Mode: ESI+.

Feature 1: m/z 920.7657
strong (>30%): 95.0852 [C7H11+] 203.1793 [C15H23+] 337.2732 [C21H37O3+] 599.5032 [C39H67O4+] 623.5026 [C41H67O4+]
medium (5-30%): 91.0538 [C7H7+] 93.0695 [C7H9+] 105.0696 [C8H9+] 109.1010 [C8H13+] 119.0853 [C9H11+] 121.1009 [C9H13+] 133.1010 [C10H13+] 147.1167 [C11H15+] 263.2365 [C18H31O+]
Interpretation: Lipid: TG 56:8 (C59H98O6, [M+NH4]+). It comes off at 26.5 min.

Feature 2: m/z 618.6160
strong (>30%): 264.2683 [C18H34N+]
medium (5-30%): 250.2528 [C17H32N+] 252.2684 [C17H34N+] 282.2788 [C18H36NO+]
Interpretation: Cer 18:1;O2/23:0, C41H81NO3, [M+H-H2O]+; ceramide by its class-specific fragments. Double-bond positions are not determined. It comes off at 24.7 min.

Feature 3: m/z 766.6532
strong (>30%): 264.2685 [C18H34N+]
medium (5-30%): 236.2374 [C16H30N+] 252.2686 [C17H34N+] 282.2792 [C18H36NO+]
weak (<5%): 588.6080 [C40H78NO+]
Interpretation: Ion C46H88NO7+, likely [M+H-H2O]+ of C46H89NO8; structure open. It comes off at 23.3 min.

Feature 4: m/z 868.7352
strong (>30%): 571.5035 597.4990 851.7070 [C55H95O6+ loss of NH3]
medium (5-30%): 573.4836 [C37H65O4+] 599.5258 833.7032 [C55H93O5+ loss of H2O + NH3]
Interpretation: Tentative composition C55H98NO6+. It comes off at 26.1 min.

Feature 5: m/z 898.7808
strong (>30%): 599.5027 [C39H67O4+] 601.5182 [C39H69O4+]
medium (5-30%): 95.0851 [C7H11+] 109.1009 [C8H13+] 121.1010 [C9H13+] 123.1166 [C9H15+] 135.1166 [C10H15+] 149.1321 [C11H17+] 263.2363 [C18H31O+] 265.2521 [C18H33O+] 603.5345 [C39H71O4+]
weak (<5%): 107.0852 [C8H11+] 163.1481 [C12H19+] 337.2731 [C21H37O3+]
Interpretation: [M+NH4]+ of TG 54:5, C57H100O6 (rule-based lipid annotation). Only the total of carbons and double bonds is known. It comes off at 27.1 min.

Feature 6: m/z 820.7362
strong (>30%): 521.4557 [C33H61O4+] 547.4717 [C35H63O4+] 549.4876 [C35H65O4+] 575.5031 [C37H67O4+]
medium (5-30%): 95.0852 [C7H11+] 97.1009 [C7H13+] 109.1010 [C8H13+] 121.1010 [C9H13+] 123.1166 [C9H15+] 135.1167 [C10H15+] 237.2208 [C16H29O+] 265.2524 [C18H33O+] 577.5197 [C37H69O4+] 603.5341 [C39H71O4+]
Interpretation: Level 3: TG 48:2 | C51H94O6 | [M+NH4]+. Only the total of carbons and double bonds is known. It comes off at 26.9 min.

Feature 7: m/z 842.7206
strong (>30%): 545.4561 [C35H61O4+] 547.4716 [C35H63O4+] 571.4711 [C37H63O4+] 599.5031 [C39H67O4+]
medium (5-30%): 95.0852 [C7H11+] 109.1010 [C8H13+] 121.1010 [C9H13+] 123.1167 [C9H15+] 135.1167 [C10H15+] 149.1323 [C11H17+] 261.2209 [C18H29O+] 263.2367 [C18H31O+] 543.4400 [C35H59O4+] 573.4875 [C37H65O4+]
Interpretation: Lipid: TG 50:5 (C53H92O6, [M+NH4]+). It comes off at 26.0 min.

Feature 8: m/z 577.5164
strong (>30%): 95.0851 [C7H11+] 109.1009 [C8H13+] 577.5184 [precursor]
medium (5-30%): 97.1008 [C7H13+] 107.0852 [C8H11+] 111.1166 [C8H15+] 121.1010 [C9H13+] 123.1166 [C9H15+] 135.1167 [C10H15+] 137.1322 [C10H17+] 149.1322 [C11H17+] 239.2366 [C16H31O+] 247.2418 [C18H31+] 265.2523 [C18H33O+]
Interpretation: Ion formula C37H69O4+; adduct and structure open. Likely class: Glycerolipids. It comes off at 23.1 min.

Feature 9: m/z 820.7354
strong (>30%): 521.4553 [C33H61O4+] 523.4713 [C33H63O4+] 547.4714 [C35H63O4+] 549.4871 [C35H65O4+] 575.5027 [C37H67O4+]
medium (5-30%): 95.0851 [C7H11+] 97.1008 [C7H13+] 109.1009 [C8H13+] 121.1009 [C9H13+] 123.1167 [C9H15+] 211.2055 [C14H27O+] 239.2364 [C16H31O+] 263.2369 [C18H31O+] 577.5190 [C37H69O4+]
Interpretation: triacylglycerol; TG 48:2; C51H94O6; [M+NH4]+. Only the total of carbons and double bonds is known. It comes off at 27.0 min.

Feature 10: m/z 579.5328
strong (>30%): 95.0852 [C7H11+] 109.1010 [C8H13+] 579.5346 [precursor]
medium (5-30%): 97.1008 [C7H13+] 111.1166 [C8H15+] 123.1167 [C9H15+] 137.1324 [C10H17+] 239.2367 [C16H31O+] 267.2679 [C18H35O+]
weak (<5%): 125.1323 [C9H17+] 151.1480 [C11H19+] 165.1634 [C12H21+] 221.2261 [C16H29+] 249.2573 [C18H33+]
Interpretation: Ion formula C37H71O4+; adduct and structure open. Likely class: Glycerolipids. It comes off at 23.9 min.

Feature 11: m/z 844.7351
strong (>30%): 547.4716 [C35H63O4+] 573.4873 [C37H65O4+]
medium (5-30%): 95.0851 [C7H11+] 97.1008 [C7H13+] 109.1009 [C8H13+] 121.1009 [C9H13+] 123.1166 [C9H15+] 135.1167 [C10H15+] 149.1322 [C11H17+] 237.2210 [C16H29O+] 263.2365 [C18H31O+] 545.4557 [C35H61O4+] 599.5031 [C39H67O4+] 601.5181 [C39H69O4+]
Interpretation: [M+NH4]+ of TG 50:4, C53H94O6 (rule-based lipid annotation). Only the total of carbons and double bonds is known. It comes off at 26.5 min.

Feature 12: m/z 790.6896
strong (>30%): 491.4089 [C31H55O4+] 493.4244 [C31H57O4+] 519.4401 [C33H59O4+] 573.4872 [C37H65O4+] 601.5187 [C39H69O4+]
medium (5-30%): 95.0851 [C7H11+] 109.1009 [C8H13+] 121.1009 [C9H13+] 123.1166 [C9H15+] 135.1167 [C10H15+] 155.1429 [C10H19O+] 263.2366 [C18H31O+] 545.4557 [C35H61O4+] 547.4715 [C35H63O4+]
Interpretation: [M+NH4]+ of TG 46:3, C49H88O6 (rule-based lipid annotation). Only the total of carbons and double bonds is known. It comes off at 25.8 min.

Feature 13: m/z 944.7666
strong (>30%): 91.0538 [C7H7+] 93.0695 [C7H9+] 95.0851 [C7H11+] 105.0696 [C8H9+] 109.1010 [C8H13+] 119.0853 [C9H11+] 121.1010 [C9H13+] 131.0854 [C10H11+] 133.1010 [C10H13+] 203.1792 [C15H23+] 337.2732 [C21H37O3+] 599.5031 [C39H67O4+] 623.5025 [C41H67O4+] 647.5032 [C43H67O4+]
Interpretation: Level 3: TG 58:10 | C61H98O6 | [M+NH4]+. Sum composition; the individual chains are not resolved. It comes off at 26.3 min.

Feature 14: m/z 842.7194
strong (>30%): 545.4563 [C35H61O4+] 547.4718 [C35H63O4+] 597.4880 [C39H65O4+]
medium (5-30%): 93.0695 [C7H9+] 95.0852 [C7H11+] 109.1010 [C8H13+] 121.1010 [C9H13+] 123.1168 [C9H15+] 135.1167 [C10H15+] 261.2212 [C18H29O+] 263.2367 [C18H31O+] 337.2738 [C21H37O3+] 571.4712 [C37H63O4+] 599.5037 [C39H67O4+]
Interpretation: Level 3: TG 50:5 | C53H92O6 | [M+NH4]+. Sum composition; the individual chains are not resolved. It comes off at 26.1 min.

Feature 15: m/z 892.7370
strong (>30%): 91.0539 [C7H7+] 93.0696 [C7H9+] 95.0852 [C7H11+] 119.0854 [C9H11+] 121.1010 [C9H13+] 133.1011 [C10H13+] 135.1168 [C10H15+] 311.2581 [C19H35O3+] 317.2085 337.2733 [C21H37O3+] 571.4716 [C37H63O4+] 573.4879 [C37H65O4+] 595.4713 [C39H63O4+] 597.4879 [C39H65O4+]
Interpretation: Level 3: TG 54:8 | C57H94O6 | [M+NH4]+. Only the total of carbons and double bonds is known. It comes off at 26.0 min.

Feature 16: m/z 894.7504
strong (>30%): 573.4814 597.4895 [C39H65O4+] 599.5054 [C39H67O4+] 877.6797
medium (5-30%): 595.4374 [C38H59O5+] 601.5043 [C38H67NO4+•] 623.5011 [C41H67O4+] 859.6855
Interpretation: [M+NH4]+ of TG 54:7, C57H96O6 (rule-based lipid annotation). It comes off at 26.3 min.

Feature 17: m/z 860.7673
strong (>30%): 561.4873 [C36H65O4+] 563.5027 [C36H67O4+] 575.5031 [C37H67O4+] 587.5034 [C38H67O4+] 601.5191 [C39H69O4+]
medium (5-30%): 95.0852 [C7H11+] 109.1010 [C8H13+] 121.1011 [C9H13+] 123.1167 [C9H15+] 135.1168 [C10H15+] 251.2368 [C17H31O+] 263.2367 [C18H31O+] 265.2524 [C18H33O+] 589.5190 [C38H69O4+]
Interpretation: Level 3: TG 51:3 | C54H98O6 | [M+NH4]+. Only the total of carbons and double bonds is known. It comes off at 27.2 min.

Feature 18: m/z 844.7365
strong (>30%): 95.0851 [C7H11+] 313.2731 [C19H37O3+] 547.4714 [C35H63O4+] 549.4875 [C35H65O4+] 571.4711 [C37H63O4+] 573.4872 [C37H65O4+] 575.5028 [C37H67O4+]
medium (5-30%): 109.1009 [C8H13+] 121.1009 [C9H13+] 135.1167 [C10H15+] 243.2104 [C18H27+] 545.4558 [C35H61O4+] 551.5023 [C35H67O4+] 599.5033 [C39H67O4+]
Interpretation: Level 3: TG 50:4 | C53H94O6 | [M+NH4]+. Sum composition; the individual chains are not resolved. It comes off at 26.8 min.

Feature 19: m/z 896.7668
strong (>30%): 599.5049 [C39H67O4+] 879.7007
medium (5-30%): 597.4869 [C39H65O4+] 601.5092 861.7202
Interpretation: Lipid: TG 54:6 (C57H98O6, [M+NH4]+). Sum composition; the individual chains are not resolved. It comes off at 26.7 min.

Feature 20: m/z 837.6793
strong (>30%): 654.6160 778.6091 [C44H86NNaO6P+ loss of C3H9N]
medium (5-30%): 146.9818 [C2H5NaO4P+] 655.6202 779.6121
weak (<5%): 837.6825 [precursor]
Interpretation: Ion C47H95N2NaO6P+, likely [M+Na]+ of C47H95N2O6P; structure open. Likely class: Sphingolipids. It comes off at 23.9 min.

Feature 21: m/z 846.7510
strong (>30%): 547.4715 [C35H63O4+] 549.4872 [C35H65O4+] 573.4872 [C37H65O4+] 575.5023 [C37H67O4+]
medium (5-30%): 95.0851 [C7H11+] 109.1009 [C8H13+] 121.1009 [C9H13+] 123.1166 [C9H15+] 135.1165 [C10H15+] 237.2209 [C16H29O+] 239.2367 [C16H31O+] 263.2366 [C18H31O+] 551.5027 [C35H67O4+] 601.5184 [C39H69O4+]
Interpretation: triacylglycerol; TG 50:3; C53H96O6; [M+NH4]+. Only the total of carbons and double bonds is known. It comes off at 27.1 min.

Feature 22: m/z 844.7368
strong (>30%): 95.0851 [C7H11+] 547.4715 [C35H63O4+] 549.4872 [C35H65O4+] 571.4708 [C37H63O4+] 573.4872 [C37H65O4+] 599.5026 [C39H67O4+]
medium (5-30%): 109.1009 [C8H13+] 121.1009 [C9H13+] 123.1166 [C9H15+] 135.1167 [C10H15+] 261.2206 [C18H29O+] 263.2365 [C18H31O+] 545.4559 [C35H61O4+] 575.5032 [C37H67O4+]
Interpretation: triacylglycerol; TG 50:4; C53H94O6; [M+NH4]+. Sum composition; the individual chains are not resolved. It comes off at 26.6 min.

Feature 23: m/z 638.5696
strong (>30%): 283.2626 [C18H35O2+] 311.2944 [C20H39O2+] 337.2738 [C21H37O3+] 339.2891 [C21H39O3+] 341.3046 [C21H41O3+] 603.5353 [C39H71O4+ loss of H2O + NH3]
medium (5-30%): 95.0852 [C7H11+] 104.0724 109.1010 [C8H13+] 125.1271 263.2381 306.0735 408.6698 627.3413
Interpretation: Level 3: DG 36:2 | C39H72O5 | [M+NH4]+. Sum composition; the individual chains are not resolved. It comes off at 23.3 min.

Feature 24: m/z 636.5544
strong (>30%): 337.2732 [C21H37O3+] 339.2890 [C21H39O3+] 601.5191 [C39H69O4+ loss of H2O + NH3]
medium (5-30%): 95.0850 [C7H11+] 109.1009 [C8H13+] 121.1010 [C9H13+] 135.1168 [C10H15+] 263.2374 [C18H31O+] 265.2530 [C18H33O+]
weak (<5%): 97.1012 [C7H13+]
Interpretation: Level 3: DG 18:1_18:2 | C39H70O5 | [M+NH4]+. It comes off at 22.2 min.

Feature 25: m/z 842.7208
strong (>30%): 95.0852 [C7H11+] 109.1010 [C8H13+] 121.1011 [C9H13+] 135.1168 [C10H15+] 521.4557 [C33H61O4+] 545.4565 [C35H61O4+] 547.4719 [C35H63O4+] 549.4876 [C35H65O4+] 569.4553 [C37H61O4+] 571.4715 [C37H63O4+] 597.4880 [C39H65O4+]
medium (5-30%): 119.0854 [C9H11+] 161.1323 [C12H17+] 311.2580 [C19H35O3+]
Interpretation: triacylglycerol; TG 50:5; C53H92O6; [M+NH4]+. Sum composition; the individual chains are not resolved. It comes off at 26.3 min.

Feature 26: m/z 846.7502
strong (>30%): 547.4717 [C35H63O4+] 575.5026 [C37H67O4+]
medium (5-30%): 95.0851 [C7H11+] 97.1008 [C7H13+] 109.1009 [C8H13+] 121.1009 [C9H13+] 123.1166 [C9H15+] 135.1167 [C10H15+] 149.1322 [C11H17+] 237.2210 [C16H29O+] 265.2522 [C18H33O+] 549.4874 [C35H65O4+] 573.4875 [C37H65O4+] 601.5185 [C39H69O4+]
Interpretation: Level 3: TG 50:3 | C53H96O6 | [M+NH4]+. It comes off at 26.9 min.

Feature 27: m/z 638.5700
strong (>30%): 339.2892 [C21H39O3+]
medium (5-30%): 265.2508 [C18H33O+] 283.2614 [C18H35O2+] 311.2962 603.5342 [C39H71O4+ loss of H2O + NH3]
Interpretation: Head-group and chain ions give diacylglycerol: DG 18:1_18:1, C39H72O5, [M+NH4]+. It comes off at 23.1 min.

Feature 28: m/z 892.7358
strong (>30%): 95.0851 [C7H11+] 317.2080 547.4714 [C35H63O4+]
medium (5-30%): 91.0538 [C7H7+] 109.1009 [C8H13+] 119.0853 [C9H11+] 121.1009 [C9H13+] 131.0854 [C10H11+] 133.1009 [C10H13+] 135.1166 [C10H15+] 315.1925 573.4874 [C37H65O4+] 595.4708 [C39H63O4+] 647.5035 [C43H67O4+]
Interpretation: Level 3: TG 54:8 | C57H94O6 | [M+NH4]+. Sum composition; the individual chains are not resolved. It comes off at 26.1 min.

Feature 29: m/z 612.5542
strong (>30%): 313.2728 [C19H37O3+] 339.2892 [C21H39O3+] 577.5165 [C37H69O4+ loss of H2O + NH3]
medium (5-30%): 95.0854 [C7H11+] 109.1011 [C8H13+] 133.8513 262.2523 [C18H32N+] 264.2699 265.2534 [C18H33O+] 342.9900 355.0669 390.3672 467.0611 537.3502
Interpretation: Head-group and chain ions give diacylglycerol: DG 16:0_18:1, C37H70O5, [M+NH4]+. Double-bond positions are not determined. It comes off at 23.1 min.

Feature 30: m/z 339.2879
strong (>30%): 339.2892 [precursor]
medium (5-30%): 95.0852 [C7H11+] 97.1008 [C7H13+] 109.1010 [C8H13+] 111.1165 [C8H15+] 121.1010 [C9H13+] 135.1168 [C10H15+] 149.1323 [C11H17+] 247.2420 [C18H31+ loss of C3H8O3] 265.2523 [C18H33O+ loss of C3H6O2]
weak (<5%): 93.0695 [C7H9+] 107.0852 [C8H11+] 123.1167 [C9H15+] 139.1115 [C9H15O+]
Interpretation: Ion formula C21H39O3+; adduct and structure open. It comes off at 23.2 min.

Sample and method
Mass spectrometer: LTQ Velos ETD
Method: LC-MS/MS lipidomics, positive mode
Run type: pooled QC
Dataset: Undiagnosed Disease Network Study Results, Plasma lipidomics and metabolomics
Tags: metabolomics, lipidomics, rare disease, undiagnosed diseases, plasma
